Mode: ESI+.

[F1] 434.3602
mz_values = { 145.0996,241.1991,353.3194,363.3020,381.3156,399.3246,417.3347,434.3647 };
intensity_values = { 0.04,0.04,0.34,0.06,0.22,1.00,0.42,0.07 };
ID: Likely formula C27H44O3 ([M+NH4]+, ion C27H48NO3+). Likely class: Steroids and steroid derivatives. (p = 0.92). RT 3.2 min.
Peak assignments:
353.3194 C26H41+ loss of CH7NO3
381.3156 C27H41O+ loss of 2 H2O + NH3
399.3246 C27H43O2+ loss of H2O + NH3
417.3347 C27H45O3+ loss of NH3
434.3647 precursor

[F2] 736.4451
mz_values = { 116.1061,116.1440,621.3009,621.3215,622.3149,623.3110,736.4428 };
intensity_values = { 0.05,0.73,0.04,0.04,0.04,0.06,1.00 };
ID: Formula only (level 4): C42H54FN9O2, [M+H]+. RT 4.7 min.
Peak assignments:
116.1440 C7H18N+
736.4428 precursor

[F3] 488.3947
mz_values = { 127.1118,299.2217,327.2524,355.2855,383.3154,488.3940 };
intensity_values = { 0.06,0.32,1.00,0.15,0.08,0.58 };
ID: The ion is C27H54NO6+. Likely class: Glycerolipids. (p = 1.00). RT 5.1 min.
Peak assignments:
127.1118 C8H15O+
299.2217 C17H31O4+
327.2524 C19H35O4+
355.2855 C21H39O4+
383.3154 C23H43O4+
488.3940 precursor

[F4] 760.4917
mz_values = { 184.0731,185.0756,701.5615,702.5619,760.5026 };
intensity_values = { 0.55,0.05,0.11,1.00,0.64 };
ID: Level 4: C43H71NO8P+. RT 5.2 min.
Peak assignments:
184.0731 C5H15NO4P+

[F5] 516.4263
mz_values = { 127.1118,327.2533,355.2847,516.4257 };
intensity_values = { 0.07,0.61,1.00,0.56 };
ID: The ion is C29H58NO6+. Likely class: Glycerolipids. (p = 1.00). RT 5.9 min.
Peak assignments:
127.1118 C8H15O+
327.2533 C19H35O4+
355.2847 C21H39O4+
516.4257 precursor

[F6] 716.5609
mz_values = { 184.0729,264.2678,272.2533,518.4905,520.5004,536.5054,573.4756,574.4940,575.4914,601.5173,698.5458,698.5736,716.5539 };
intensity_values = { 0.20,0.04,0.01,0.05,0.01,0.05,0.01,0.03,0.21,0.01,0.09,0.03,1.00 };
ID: Lipid: PC O-32:2 (C40H78NO7P, [M+H]+). RT 5.9 min.
Peak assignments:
184.0729 C5H15NO4P+
264.2678 C18H34N+
536.5054 C34H66NO3+
574.4940 C33H69NO4P+
601.5173 C39H69O4+
698.5458 C40H77NO6P+ loss of H2O
716.5539 precursor

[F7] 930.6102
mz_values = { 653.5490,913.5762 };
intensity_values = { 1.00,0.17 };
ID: [M+NH4]+ of PI 40:5, C49H85O13P (rule-based lipid annotation). Sum composition; the individual chains are not resolved. RT 6.0 min.
Peak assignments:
913.5762 C49H86O13P+ loss of NH3

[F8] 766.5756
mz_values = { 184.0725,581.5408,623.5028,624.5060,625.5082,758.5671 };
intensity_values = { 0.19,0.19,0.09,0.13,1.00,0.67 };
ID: The ion is C44H81NO7P+. Likely class: Glycerophospholipids. (p = 0.91). RT 6.2 min.
Peak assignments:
184.0725 C5H15NO4P+

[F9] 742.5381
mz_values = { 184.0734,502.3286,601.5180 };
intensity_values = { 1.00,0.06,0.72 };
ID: The ion is C41H77NO8P+. Likely class: Glycerophospholipids. (p = 0.98). RT 6.5 min.
Peak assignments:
184.0734 C5H15NO4P+
502.3286 C26H49NO6P+
601.5180 C39H69O4+

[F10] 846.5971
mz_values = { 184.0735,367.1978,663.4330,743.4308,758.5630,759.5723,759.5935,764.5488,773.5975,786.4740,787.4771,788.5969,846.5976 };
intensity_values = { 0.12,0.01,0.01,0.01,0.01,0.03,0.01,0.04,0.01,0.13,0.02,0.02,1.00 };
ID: Formula only (level 4): ion C49H85NO8P+; adduct uncertain. RT 6.5 min.
Peak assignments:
184.0735 C5H15NO4P+
788.5969 C47H83NO6P+ loss of C2H2O2
846.5976 precursor

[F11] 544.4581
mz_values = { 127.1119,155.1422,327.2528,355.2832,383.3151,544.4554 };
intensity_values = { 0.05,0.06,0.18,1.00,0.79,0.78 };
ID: Likely formula C31H58O6 ([M+NH4]+, ion C31H62NO6+). Likely class: Glycerolipids. (p = 0.99). RT 6.5 min.
Peak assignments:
127.1119 C8H15O+
327.2528 C19H35O4+
355.2832 C21H39O4+
383.3151 C23H43O4+
544.4554 precursor

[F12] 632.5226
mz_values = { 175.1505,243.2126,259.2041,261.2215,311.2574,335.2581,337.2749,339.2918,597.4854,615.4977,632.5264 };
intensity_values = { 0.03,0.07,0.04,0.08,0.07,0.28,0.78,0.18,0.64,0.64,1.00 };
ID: The ion is C39H70NO5+. Likely class: Glycerolipids. (p = 1.00). RT 7.0 min.
Peak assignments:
261.2215 C18H29O+
311.2574 C19H35O3+
335.2581 C21H35O3+
337.2749 C21H37O3+
339.2918 C24H37N+•
597.4854 C39H65O4+ loss of H2O + NH3
615.4977 C39H67O5+ loss of NH3
632.5264 precursor

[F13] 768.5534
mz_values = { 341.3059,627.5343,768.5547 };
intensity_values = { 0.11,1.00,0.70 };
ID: The ion is C43H79NO8P+. Likely class: Glycerophospholipids. (p = 0.99). RT 7.0 min.
Peak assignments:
341.3059 C21H41O3+
627.5343 C41H71O4+
768.5547 precursor

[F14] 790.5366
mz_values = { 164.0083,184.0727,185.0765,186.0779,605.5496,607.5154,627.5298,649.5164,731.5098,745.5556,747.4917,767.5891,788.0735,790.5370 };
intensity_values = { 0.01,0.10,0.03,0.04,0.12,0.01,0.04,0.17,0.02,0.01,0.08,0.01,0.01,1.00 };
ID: The ion is C43H78NNaO8P+. Likely class: Glycerophospholipids. This ion alone may not settle the call. (p = 0.97). RT 7.0 min.
Peak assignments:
164.0083 C2H8NNaO4P+
649.5164 C41H70NaO4+
747.4917 C41H73NaO8P+ loss of C2H5N
790.5370 precursor

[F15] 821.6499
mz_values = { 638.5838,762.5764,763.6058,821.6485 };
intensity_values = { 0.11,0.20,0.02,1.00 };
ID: Likely formula C46H91N2O6P ([M+Na]+, ion C46H91N2NaO6P+). Likely class: Sphingolipids. (p = 0.99). RT 7.5 min.
Peak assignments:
638.5838 C41H77NNaO2+
762.5764 C43H82NNaO6P+ loss of C3H9N
763.6058 C43H85N2NaO5P+ loss of C3H6O
821.6485 precursor

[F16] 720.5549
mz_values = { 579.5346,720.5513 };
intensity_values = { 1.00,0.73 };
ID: [M+H]+ of PE 34:0, C39H78NO8P (rule-based lipid annotation). RT 7.5 min.
Peak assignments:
579.5346 C37H71O4+
720.5513 precursor

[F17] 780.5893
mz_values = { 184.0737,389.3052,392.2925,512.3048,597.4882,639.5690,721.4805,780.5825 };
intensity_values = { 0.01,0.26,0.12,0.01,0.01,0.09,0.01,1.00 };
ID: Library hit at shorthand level: PE O-40:5 | C45H82NO7P | [M+H]+. (ether phosphatidylethanolamine). RT 7.7 min.
Peak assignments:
184.0737 C5H15NO4P+
389.3052 C25H41O3+
392.2925 C20H43NO4P+
780.5825 precursor

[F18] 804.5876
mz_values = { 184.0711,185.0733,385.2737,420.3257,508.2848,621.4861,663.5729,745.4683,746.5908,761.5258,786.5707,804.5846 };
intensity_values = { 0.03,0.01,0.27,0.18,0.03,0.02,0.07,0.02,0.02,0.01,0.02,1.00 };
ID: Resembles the [M+H]+ spectrum of PE O-40:7 (m/z 776.5589); the precursor differs by +C2H4. Ion C47H83NO7P+, neutral C47H82NO7P. The formula is firmer than the structure. RT 7.7 min.
Peak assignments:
508.2848 C27H43NO6P+
663.5729 C45H75O3+
804.5846 precursor

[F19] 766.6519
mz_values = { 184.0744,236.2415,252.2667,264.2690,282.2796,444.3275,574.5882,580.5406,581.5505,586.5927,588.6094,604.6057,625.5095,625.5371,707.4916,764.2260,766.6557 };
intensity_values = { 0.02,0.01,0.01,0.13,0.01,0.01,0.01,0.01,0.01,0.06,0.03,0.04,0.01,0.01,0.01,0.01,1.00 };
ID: The ion is C46H88NO7+. (p = 0.96). RT 7.9 min.
Peak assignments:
264.2690 C18H34N+
282.2796 C18H36NO+
581.5505 C37H73O4+
586.5927 C40H76NO+
588.6094 C40H78NO+
604.6057 C40H78NO2+
766.6557 precursor

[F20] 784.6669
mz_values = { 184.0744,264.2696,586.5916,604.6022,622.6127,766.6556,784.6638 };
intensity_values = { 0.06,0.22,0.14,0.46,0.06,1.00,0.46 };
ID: The ion is C46H90NO8+. Likely class: Sphingolipids. (p = 1.00). RT 7.9 min.
Peak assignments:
264.2696 C18H34N+
586.5916 C40H76NO+
604.6022 C40H78NO2+
622.6127 C40H80NO3+
766.6556 C46H88NO7+ loss of H2O
784.6638 precursor

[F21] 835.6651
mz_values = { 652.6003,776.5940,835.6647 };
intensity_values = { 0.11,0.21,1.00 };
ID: [M+Na]+ of SM 42:2;O2, C47H93N2O6P. (p = 0.99). RT 7.9 min.
Peak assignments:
776.5940 C44H84NNaO6P+ loss of C3H9N
835.6647 precursor

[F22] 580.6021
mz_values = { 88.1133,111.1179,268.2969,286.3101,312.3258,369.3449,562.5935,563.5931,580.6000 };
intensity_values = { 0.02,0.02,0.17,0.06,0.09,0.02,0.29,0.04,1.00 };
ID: Likely formula C38H77NO2 ([M+H]+, ion C38H78NO2+). (p = 0.97). RT 8.4 min.
Peak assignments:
111.1179 C8H15+
286.3101 C18H40NO+
312.3258 C20H42NO+
562.5935 C38H76NO+ loss of H2O
580.6000 precursor
Chance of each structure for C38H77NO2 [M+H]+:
N-[(2S,3R)-3-hydroxyoctadecan-2-yl]icosanamide, CCCCCCCCCCCCCCCCCCCC(=O)NC(C)C(O)CCCCCCCCCCCCCCC (29%)
N-(1-hydroxyoctadecan-2-yl)icosanamide, CCCCCCCCCCCCCCCCCCCC(=O)NC(CO)CCCCCCCCCCCCCCCC (10%)
not listed (61%)

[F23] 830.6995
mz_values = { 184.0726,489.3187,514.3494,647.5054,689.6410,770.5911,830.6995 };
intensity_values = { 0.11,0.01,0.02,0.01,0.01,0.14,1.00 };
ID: Lipid: PC O-40:1 (C48H96NO7P, [M+H]+). Sum composition; the individual chains are not resolved. RT 8.8 min.
Peak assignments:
184.0726 C5H15NO4P+
647.5054 C36H72O7P+
689.6410 C45H85O4+
830.6995 precursor

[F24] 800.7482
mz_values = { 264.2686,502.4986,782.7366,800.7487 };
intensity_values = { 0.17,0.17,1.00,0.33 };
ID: Likely formula C52H97NO4 ([M+H]+, ion C52H98NO4+). (p = 0.91). RT 9.4 min.
Peak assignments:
264.2686 C18H34N+
502.4986 C34H64NO+
782.7366 C52H96NO3+ loss of H2O
800.7487 precursor
Chance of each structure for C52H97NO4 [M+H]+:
CCCCCC=CCC=CCCCCCCCC(=O)OCC(NC(=O)CCCCCCCCCCCCCCC)C(O)C=CCCCCCCCCCCCCC (in silico) (18%)
not listed (82%)

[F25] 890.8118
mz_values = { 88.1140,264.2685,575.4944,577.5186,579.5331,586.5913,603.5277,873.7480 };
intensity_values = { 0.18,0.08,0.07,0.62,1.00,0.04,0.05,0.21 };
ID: Likely formula C56H104O6 ([M+NH4]+, ion C56H108NO6+). Likely class: Glycerolipids. (p = 0.98). RT 10.1 min.
Peak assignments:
264.2685 C18H34N+
577.5186 C37H69O4+
579.5331 C37H71O4+
586.5913 C40H76NO+

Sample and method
Organism: Homo sapiens
Clinical group: scleroderma with PAH
Material: plasma
Method: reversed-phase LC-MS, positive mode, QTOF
Treatment: peak exercise
Title: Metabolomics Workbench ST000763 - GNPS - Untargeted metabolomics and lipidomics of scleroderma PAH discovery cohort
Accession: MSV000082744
